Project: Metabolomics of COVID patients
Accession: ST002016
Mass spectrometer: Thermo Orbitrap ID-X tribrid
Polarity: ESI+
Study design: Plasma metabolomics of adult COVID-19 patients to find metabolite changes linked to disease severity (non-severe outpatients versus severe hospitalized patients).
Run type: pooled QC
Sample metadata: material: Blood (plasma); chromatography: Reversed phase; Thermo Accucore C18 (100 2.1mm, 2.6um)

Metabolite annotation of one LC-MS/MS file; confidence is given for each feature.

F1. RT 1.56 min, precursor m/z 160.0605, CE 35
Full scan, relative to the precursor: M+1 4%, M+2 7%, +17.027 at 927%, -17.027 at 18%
# >33%
55.054 [C4H7+],56.050 [C3H6N+],60.044 [C2H6NO+],60.081 [C3H10N+ (loss of C3O4)],74.060 [C3H8NO+ (loss of C3H2O3)],86.060 [C4H8NO+ (loss of C2H2O3)],101.060 [C5H9O2+ (loss of CHNO2)],114.055 [C5H8NO2+ (loss of CH2O2)],132.066 [C5H10NO3+ (loss of CO)]
# 8-33%
59.049 [C3H7O+],88.039 [C3H6NO2+ (loss of C3H4O2)],102.055 [C4H8NO2+ (loss of C2H2O2)],142.086,160.061 [C6H10NO4+ (precursor)]
Annotation: The ion is C6H10NO4+. Likely class: Carboxylic acids and derivatives. May be an in-source fragment. Confidence 0.99.

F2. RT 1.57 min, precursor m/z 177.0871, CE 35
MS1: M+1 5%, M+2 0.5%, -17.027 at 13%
# >33%
56.050 [C3H6N+],102.055 [C4H8NO2+ (loss of C2H5NO2)]
# <8%
74.060,85.076,86.060,131.081 [C5H11N2O2+ (loss of CH2O2)],132.066,159.076,160.060,177.087 [C6H13N2O4+ (precursor)]
Annotation: Ion C6H13N2O4+, likely [M+H]+ of C6H12N2O4; structure open. Likely class: Carboxylic acids and derivatives. Confidence 0.98.
Possible structures for C6H12N2O4 [M+H]+ (probability): Ethylenediaminediacetic acid, O=C(O)CNCCNCC(=O)O: 57% | 2-[2-aminoethyl(carboxymethyl)amino]acetic acid, NCCN(CC(=O)O)CC(=O)O: 11% | something else: 32%

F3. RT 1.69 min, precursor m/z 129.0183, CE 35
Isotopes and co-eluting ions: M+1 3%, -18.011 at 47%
# >33%
68.997 [C3HO2+ (loss of C2H4O2)]
# <8%
55.054,57.034,69.034,83.060,84.044,87.008,129.018 [C5H5O4+ (precursor)]
Annotation: Ion formula probably C5H5O4+. May be an in-source fragment. Confidence 0.78.

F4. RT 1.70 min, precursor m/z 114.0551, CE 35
# >33%
72.044 [C3H6NO+ (loss of C2H2O)],86.060 [C4H8NO+ (loss of CO)],114.055 [C5H8NO2+ (precursor)]
# 8-33%
55.018 [C3H3O+ (loss of C2H5NO)],68.050 [C4H6N+ (loss of CH2O2)]
# <8%
55.054,56.050,58.029,58.065,60.044 [C2H6NO+ (loss of C3H2O)],69.070,70.065,79.054,104.082
Annotation: The ion is C5H8NO2+. May be an in-source fragment. Confidence 1.00.

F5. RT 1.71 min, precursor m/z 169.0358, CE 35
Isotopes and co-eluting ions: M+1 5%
# >33%
70.040,141.041 [C4H5N4O2+ (loss of CO)],169.036 [C5H5N4O3+ (precursor)]
# 8-33%
55.029 [C2H3N2+],69.009 [C2HN2O+],96.019 [C3H2N3O+ (loss of C2H3NO2)],98.035 [C3H4N3O+ (loss of C2HNO2)],126.030 [C4H4N3O2+ (loss of HNCO)],152.009
# <8%
71.024,99.019 [C3H3N2O2+ (loss of C2H2N2O)],109.003,124.014 [C4H2N3O2+ (loss of CH3NO)],151.025 [C5H3N4O2+ (loss of H2O)]
Annotation: [M+H]+, C5H4N4O3, O=c1[nH]c2[nH]c(=O)[nH]c(=O)c2[nH]1, Uric acid [level 2]. (Organoheterocyclic compounds / Imidazopyrimidines)

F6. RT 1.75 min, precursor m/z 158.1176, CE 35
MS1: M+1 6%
# >33%
95.086 [C7H11+ (loss of CH5NO2)]
# 8-33%
67.054 [C5H7+ (loss of C3H9NO2)]
# <8%
55.054 [C4H7+],70.065,81.070,93.070,95.049,158.117 [C8H16NO2+ (precursor)]
Annotation: The ion is C8H16NO2+. Confidence 1.00.

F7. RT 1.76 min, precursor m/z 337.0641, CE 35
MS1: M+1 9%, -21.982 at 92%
# >33%
169.035 [C5H5N4O3+]
# 8-33%
141.041 [C4H5N4O2+]
# <8%
98.035,126.030,152.009,170.020
Annotation: The ion is C10H9N8O6+. Confidence 0.96.

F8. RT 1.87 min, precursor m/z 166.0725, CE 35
# >33%
124.051 [C5H6N3O+ (loss of CH2N2)],166.072 [C6H8N5O+ (precursor)]
# 8-33%
142.061,149.046 [C6H5N4O+ (loss of NH3)]
# <8%
55.029 [C2H3N2+],56.965,69.045 [C3H5N2+ (loss of C3H3N3O)],79.029 [C4H3N2+ (loss of C2H5N3O)],94.040 [C4H4N3+ (loss of C2H4N2O)],96.056 [C4H6N3+ (loss of C2H2N2O)],103.054,107.024 [C5H3N2O+ (loss of CH5N3)],120.081,130.034
Annotation: C6H7N5O, [M+H]+: 7-MeG or an isomer (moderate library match). Cn1cnc2[nH]c(=N)nc(O)c21. Belongs to Imidazopyrimidines.

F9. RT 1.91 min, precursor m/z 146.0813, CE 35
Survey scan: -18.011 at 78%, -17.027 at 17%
# >33%
84.081 [C5H10N+ (loss of CH2O3)],146.081 [C6H12NO3+ (precursor)]
# 8-33%
56.050 [C3H6N+ (loss of C3H6O3)]
# <8%
58.995,72.044,80.049,81.034 [C5H5O+ (loss of CH7NO2)],82.065 [C5H8N+ (loss of CH2O2 + H2O)],83.049 [C5H7O+ (loss of CH5NO2)],86.060,100.022,100.076 [C5H10NO+ (loss of CH2O2)],110.060,128.071 [C6H10NO2+ (loss of H2O)]
Annotation: Ion C6H12NO3+, likely [M+H]+ of C6H11NO3; structure open. Confidence 0.80.

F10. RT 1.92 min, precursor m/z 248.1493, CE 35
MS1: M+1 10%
# >33%
85.028 [C4H5O2+]
# 8-33%
60.081 [C3H10N+],103.039 [C4H7O3+],248.149 [C11H22NO5+ (precursor)]
# <8%
57.034,87.044,100.022,116.071,144.102 [C7H14NO2+],145.049,189.076 [C8H13O5+ (loss of C3H9N)],203.048
Annotation: [M+H]+ of CAR 4:0;O, C11H21NO5; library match, given at the level the spectrum supports. Only the carbons, unsaturation and extra oxygens of the chain are known. (acylcarnitine)

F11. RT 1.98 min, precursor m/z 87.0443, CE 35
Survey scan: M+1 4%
# >33%
87.044 [C4H7O2+ (precursor)]
# 8-33%
69.034 [C4H5O+ (loss of H2O)]
# <8%
69.070
Annotation: The ion is C4H7O2+. Confidence 0.99.
Possible structures for C4H6O2 [M+H]+ (probability): Vinyl acetate, C=COC(C)=O: 7% | Crotonic acid, CC=CC(=O)O: 6% | something else: 87%

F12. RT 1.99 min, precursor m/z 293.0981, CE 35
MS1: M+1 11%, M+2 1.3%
# >33%
132.066 [C5H10NO3+],160.061 [C6H10NO4+]
# 8-33%
74.060 [C3H8NO+],86.060 [C4H8NO+],88.040 [C3H6NO2+],102.055 [C4H8NO2+],114.055 [C5H8NO2+]
# <8%
60.045 [C2H6NO+],104.071 [C4H10NO2+],247.093 [C9H15N2O6+ (loss of CH2O2)],293.098 [C10H17N2O8+ (precursor)]
Annotation: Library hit: EDTA; C10H16N2O8; [M+H]+; O=C(O)CN(CCN(CC(=O)O)CC(=O)O)CC(=O)O. (Organic acids and derivatives / Carboxylic acids and derivatives)

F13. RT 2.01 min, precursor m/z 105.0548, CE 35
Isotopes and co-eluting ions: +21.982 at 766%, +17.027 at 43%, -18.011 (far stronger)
# >33%
87.044 [C4H7O2+ (loss of H2O)]
# 8-33%
58.995,69.034 [C4H5O+ (loss of 2 H2O)],95.049
# <8%
99.036
Annotation: Ion C4H9O3+, likely [M+H]+ of C4H8O3; structure open. Confidence 0.99.
Possible structures for C4H8O3 [M+H]+ (probability): 4-Hydroxybutyric acid, O=C(O)CCCO: 13% | 3-hydroxybutyric acid, CC(O)CC(=O)O: 10% | 2-hydroxybutyric acid, CCC(O)C(=O)O: 6% | something else: 71%

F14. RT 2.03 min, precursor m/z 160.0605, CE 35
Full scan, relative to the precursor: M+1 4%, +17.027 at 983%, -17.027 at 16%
# >33%
56.050 [C3H6N+],74.060 [C3H8NO+ (loss of C3H2O3)],86.060 [C4H8NO+ (loss of C2H2O3)],132.065 [C5H10NO3+ (loss of CO)]
# 8-33%
55.054 [C4H7+],60.044 [C2H6NO+],60.081 [C3H10N+ (loss of C3O4)],72.081 [C4H10N+ (loss of C2O4)],88.039 [C3H6NO2+ (loss of C3H4O2)],101.060 [C5H9O2+ (loss of CHNO2)],102.055 [C4H8NO2+ (loss of C2H2O2)],114.055 [C5H8NO2+ (loss of CH2O2)],160.060 [C6H10NO4+ (precursor)]
# <8%
114.128
Annotation: The ion is C6H10NO4+. Likely class: Carboxylic acids and derivatives. May be an in-source fragment. Confidence 0.99. Co-elutes with F12, which gives this ion as a fragment: possibly formed in the source.

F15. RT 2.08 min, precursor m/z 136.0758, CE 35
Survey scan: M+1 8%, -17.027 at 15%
# >33%
91.054 [C7H7+ (loss of CH3NO)]
# 8-33%
107.049 [C7H7O+ (loss of CH3N)],119.049 [C8H7O+ (loss of NH3)],136.076 [C8H10NO+ (precursor)]
# <8%
65.039 [C5H5+ (loss of C3H5NO)],109.065,118.065
Annotation: The ion is C8H10NO+. Likely class: Phenols. May be an in-source fragment. Confidence 1.00.

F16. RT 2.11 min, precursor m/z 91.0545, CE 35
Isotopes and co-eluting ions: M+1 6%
# >33%
65.039 [C5H5+ (loss of C2H2)],91.054 [C7H7+ (precursor)]
# <8%
63.023 [C5H3+ (loss of C2H4)],74.915
Annotation: The ion is C7H7+. May be an in-source fragment. Confidence 0.98.

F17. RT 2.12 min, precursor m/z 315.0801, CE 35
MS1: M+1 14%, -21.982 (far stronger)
# >33%
315.080 [C10H16N2NaO8+ (precursor)]
# 8-33%
182.042 [C6H9NNaO4+]
# <8%
72.081 [C4H10N+],124.037,125.104,132.065,138.052 [C5H9NNaO2+],143.852,154.011 [C4H5NNaO4+],160.060,224.208,239.064 [C8H12N2NaO5+ (loss of C2H4O3)],253.079,257.074 [C8H14N2NaO6+ (loss of C2H2O2)]
Annotation: Formula C10H16N2O8, ion [M+Na]+. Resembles EDTA (O=C(O)CN(CCN(CC(=O)O)CC(=O)O)CC(=O)O) but not peak for peak; possibly an isomer. Class: Organic acids and derivatives > Carboxylic acids and derivatives.

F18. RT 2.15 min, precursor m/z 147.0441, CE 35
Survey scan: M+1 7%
# >33%
91.054 [C7H7+ (loss of C2O2)],119.049 [C8H7O+ (loss of CO)]
# 8-33%
61.011,65.039 [C5H5+ (loss of C4H2O2)],147.044 [C9H7O2+ (precursor)]
# <8%
58.065,68.997 [C3HO2+ (loss of C6H6)],72.081,73.011,84.044,87.044,95.049,103.054 [C8H7+ (loss of CO2)],119.016
Annotation: The ion is C9H7O2+. Confidence 0.98.

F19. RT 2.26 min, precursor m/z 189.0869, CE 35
# >33%
56.050 [C3H6N+],102.055 [C4H8NO2+ (loss of C3H5NO2)]
# 8-33%
56.965,58.065 [C3H8N+],84.960
# <8%
70.065 [C4H8N+],74.060 [C3H8NO+],84.068,88.039,114.055,115.007,130.074,143.081 [C6H11N2O2+ (loss of CH2O2)],189.087 [C7H13N2O4+ (precursor)]
Annotation: The ion is C7H13N2O4+. Likely class: Carboxylic acids and derivatives. May be an in-source fragment. Confidence 0.99.

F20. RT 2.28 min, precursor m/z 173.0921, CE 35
# >33%
56.050 [C3H6N+],84.044 [C4H6NO+ (loss of C3H7NO2)],84.081 [C5H10N+ (loss of C2H3NO3)],100.076 [C5H10NO+ (loss of C2H3NO2)],106.944,127.087 [C6H11N2O+ (loss of CH2O2)]
# 8-33%
56.965,60.938,67.054 [C5H7+],77.941,78.949,82.065 [C5H8N+ (loss of C2H5NO3)],98.060 [C5H8NO+ (loss of C2H5NO2)],110.060 [C6H8NO+ (loss of CH5NO2)]
Annotation: The ion is C7H13N2O3+. Likely class: Carboxylic acids and derivatives. Confidence 1.00.

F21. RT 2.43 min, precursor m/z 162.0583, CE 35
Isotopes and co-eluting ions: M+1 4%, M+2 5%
# >33%
58.065 [C3H8N+],58.995 [C2H3S+]
# 8-33%
73.011 [C3H5S+ (loss of C3H7NO2)],86.990 [C3H3OS+ (loss of C3H9NO)],99.026 [C5H7S+ (loss of CH5NO2)],116.053 [C5H10NS+ (loss of CH2O2)],145.032 [C6H9O2S+ (loss of NH3)],162.059 [C6H12NO2S+ (precursor)]
# <8%
55.018,76.022 [C2H6NS+ (loss of C4H6O2)],82.065,88.039,103.039,105.001 [C3H5O2S+ (loss of C3H7N)]
Annotation: Ion C6H12NO2S+, likely [M+H]+ of C6H11NO2S; structure open. Likely class: Carboxylic acids and derivatives. Confidence 1.00.
Possible structures for C6H11NO2S [M+H]+ (probability): CC1(C)NC(C(=O)O)CS1: 29% | 2-ethyl-1,3-thiazolidine-4-carboxylic acid, CCC1NC(C(=O)O)CS1: 24% | 6-methylthiomorpholine-3-carboxylic acid, CC1CNC(C(=O)O)CS1: 4% | something else: 43%

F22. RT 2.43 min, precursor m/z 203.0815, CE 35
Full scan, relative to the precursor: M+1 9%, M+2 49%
# >33%
86.097,130.065 [C9H8N+ (loss of C2H3NO2)],157.076 [C10H9N2+ (loss of CH2O2)],203.082 [C11H11N2O2+ (precursor)]
# 8-33%
84.081
# <8%
58.065,58.995,84.960,100.022,116.071,126.092,131.061,140.050,185.071
Annotation: The ion is C11H11N2O2+. Confidence 1.00.
Possible structures for C11H10N2O2 [M+H]+ (probability): Imino-tryptophan, N=C(Cc1c[nH]c2ccccc12)C(=O)O: 11% | something else: 89%

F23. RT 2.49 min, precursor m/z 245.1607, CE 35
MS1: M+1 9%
# >33%
70.065 [C4H8N+],71.061 [C3H7N2+],115.087 [C5H11N2O+],116.071 [C5H10NO2+],158.081 [C7H12NO3+ (loss of C3H9N3)],245.161 [C10H21N4O3+ (precursor)]
# 8-33%
71.049 [C4H7O+],72.081 [C4H10N+],112.076 [C6H10NO+],114.092 [C6H12NO+],157.097 [C7H13N2O2+ (loss of C3H8N2O)],172.108 [C7H14N3O2+ (loss of C3H7NO)],175.108 [C7H15N2O3+ (loss of C3H6N2)],214.119 [C9H16N3O3+ (loss of CH5N)]
Annotation: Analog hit: Symmetric dimethylarginine | CN=C(NC)NCCCC(N)C(=O)O | [M+H]+ | delta +42.0106 | +C2H2O. Formula C10H20N4O3, [M+H]+. The link is tentative.

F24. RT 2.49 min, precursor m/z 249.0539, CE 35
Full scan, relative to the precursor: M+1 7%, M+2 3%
# >33%
100.022 [C4H6NS+],116.017 [C4H6NOS+],116.071 [C5H10NO2+],203.049 [C7H11N2O3S+ (loss of CH2O2)]
# 8-33%
58.995 [C2H3S+],70.065 [C4H8N+],88.039 [C3H6NO2+],132.066 [C5H10NO3+],144.011 [C5H6NO2S+],146.027 [C5H8NO2S+],160.060 [C6H10NO4+ (loss of C2H3NOS)],162.022 [C5H8NO3S+ (loss of C3H5NO2)]
# <8%
56.050 [C3H6N+],157.043 [C6H9N2OS+ (loss of C2H4O4)]
Annotation: Ion C8H13N2O5S+, likely [M+H]+ of C8H12N2O5S; structure open. Likely class: Carboxylic acids and derivatives. Confidence 0.96.
Possible structures for C8H12N2O5S [M+H]+ (probability): CC1(C(=O)O)NC(C(=O)NCC(=O)O)CS1 (in silico): 17% | O=C(O)CNC(=O)C1CSCC(C(=O)O)N1 (in silico): 3% | something else: 80%

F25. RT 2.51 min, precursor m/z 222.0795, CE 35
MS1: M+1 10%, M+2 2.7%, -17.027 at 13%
# >33%
85.029 [C4H5O2+],145.050 [C6H9O4+ (loss of C2H7NS)]
# 8-33%
57.034 [C3H5O+],99.044 [C5H7O2+],127.039 [C6H7O3+ (loss of C2H9NOS)],205.053 [C8H13O4S+ (loss of NH3)]
# <8%
61.011,109.029
Annotation: Formula only (level 4): C8H15NO4S, [M+H]+.

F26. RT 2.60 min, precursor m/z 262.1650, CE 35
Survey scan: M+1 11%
# >33%
85.028 [C4H5O2+]
# 8-33%
145.049 [C6H9O4+],262.165 [C12H24NO5+ (precursor)]
# <8%
59.049 [C3H7O+],60.081 [C3H10N+],91.054,119.049,130.050,136.076 [C8H10NO+],144.102,185.081,216.033
Annotation: acylcarnitine; CAR 5:0;O; C12H23NO5; [M+H]+.

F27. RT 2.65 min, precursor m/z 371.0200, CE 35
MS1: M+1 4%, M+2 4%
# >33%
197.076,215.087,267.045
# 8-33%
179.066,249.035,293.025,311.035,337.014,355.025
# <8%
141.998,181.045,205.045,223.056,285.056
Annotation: Unassigned.

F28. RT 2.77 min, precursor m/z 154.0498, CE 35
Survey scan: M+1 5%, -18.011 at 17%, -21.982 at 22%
# >33%
92.050 [C6H6N+ (loss of CH2O3)],154.050 [C7H8NO3+ (precursor)]
# 8-33%
80.050 [C5H6N+ (loss of C2H2O3)],93.053,108.044 [C6H6NO+ (loss of CH2O2)]
# <8%
53.039 [C4H5+],81.053,84.045 [C4H6NO+ (loss of C3H2O2)],95.013 [C5H3O2+ (loss of C2H5NO)],96.016,109.048,136.039 [C7H6NO2+ (loss of H2O)],137.043,138.043
Annotation: Ion C7H8NO3+, likely [M+H]+ of C7H7NO3; structure open. Likely class: Pyridines and derivatives. Confidence 0.98.
Possible structures for C7H7NO3 [M+H]+ (probability): 1-methyl-4-oxopyridine-3-carboxylic acid, Cn1ccc(=O)c(C(=O)O)c1: 24% | 4-Hydroxy-6-methylnicotinic acid, Cc1cc(=O)c(C(=O)O)c[nH]1: 6% | something else: 70%

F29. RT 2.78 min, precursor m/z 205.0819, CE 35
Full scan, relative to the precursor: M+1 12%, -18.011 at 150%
# >33%
56.050 [C3H6N+],72.081 [C4H10N+],130.050 [C5H8NO3+ (loss of C2H5NO2)]
# 8-33%
102.055 [C4H8NO2+],116.071 [C5H10NO2+ (loss of C2H3NO3)],149.024
# <8%
57.070 [C4H9+],65.039,70.065 [C4H8N+],72.045 [C3H6NO+],73.029 [C3H5O2+],84.960,121.029,177.087
Annotation: Ion C7H13N2O5+, likely [M+H]+ of C7H12N2O5; structure open. Likely class: Carboxylic acids and derivatives. Confidence 0.91.
Possible structures for C7H12N2O5 [M+H]+ (probability): O=CN(CCNCC(=O)O)CC(=O)O (in silico): 18% | glycyl-glutamate, NCC(=O)NC(CCC(=O)O)C(=O)O: 4% | something else: 78%

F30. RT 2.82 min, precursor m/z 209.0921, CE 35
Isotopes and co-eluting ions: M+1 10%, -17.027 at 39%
# >33%
94.065 [C6H8N+],118.065 [C8H8N+ (loss of C2H5NO3)],120.044 [C7H6NO+ (loss of C3H7NO2)],146.060 [C9H8NO+ (loss of CH5NO2)]
# 8-33%
74.024 [C2H4NO2+],91.054,99.008 [C4H3O3+],104.049 [C7H6N+],132.044 [C8H6NO+ (loss of C2H7NO2)],136.076 [C8H10NO+ (loss of C2H3NO2)],150.055 [C8H8NO2+ (loss of C2H5NO)],174.055 [C10H8NO2+ (loss of H2O + NH3)],192.065 [C10H10NO3+ (loss of NH3)]
# <8%
92.050
Annotation: Neutral formula C10H12N2O3 ([M+H]+); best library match Kynurenine, SMILES Nc1ccccc1C(=O)CC(N)C(=O)O. Class: Organic oxygen compounds / Organooxygen compounds.
